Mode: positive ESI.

{"spectrum": "S1", "pepmass": 289.0923, "precursor_charge": "1+", "mz": [81.0343, 84.0435, 85.0282, 97.0280, 98.9855, 99.0442, 109.0287, 116.9860, 119.0184, 123.0437, 127.0389, 128.0412, 129.0392, 130.0496, 138.0373, 140.0223, 140.0722, 141.0175, 145.0488, 155.0269, 158.0816, 163.0351, 185.0354, 189.0084, 191.0415, 200.0441, 201.0541, 239.0461], "relInt": [7, 13, 8, 16, 10, 14, 25, 5, 10, 6, 100, 9, 5, 49, 5, 6, 10, 6, 6, 6, 5, 5, 5, 7, 5, 11, 7, 5], "ann": ["C5H5O+", "", "C4H5O2+", "C5H5O2+ loss of C7H12O6", "", "C5H7O2+ loss of C7H10O6", "C6H5O2+ loss of C6H12O6", "", "", "C7H7O2+ loss of C5H10O6", "C6H7O3+ loss of C6H10O5", "", "", "", "", "", "", "", "", "", "", "", "", "", "", "", "", ""]}
Composition C12H17O8+; not identified further. Confidence 0.98. It comes off at 0.3 min.

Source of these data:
Source given for the study: food metagenome
MS platform: maXis
Study design: Untargeted LC-MS/MS foodomics survey of many different foods (plants, meats, fish, teas, nuts) extracted with ethanol. Each sample is a different food item, so the design is a catalogue of food types rather than an intervention.
Food type: Apple_raw
Setting: food
Method: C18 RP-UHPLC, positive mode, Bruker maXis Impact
Material: honey crisp apple couple of weeks old
Extract: ethanol
Dataset: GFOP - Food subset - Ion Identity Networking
Keywords: GFOP, Food, FoodOmics, untargeted metabolomics
MassIVE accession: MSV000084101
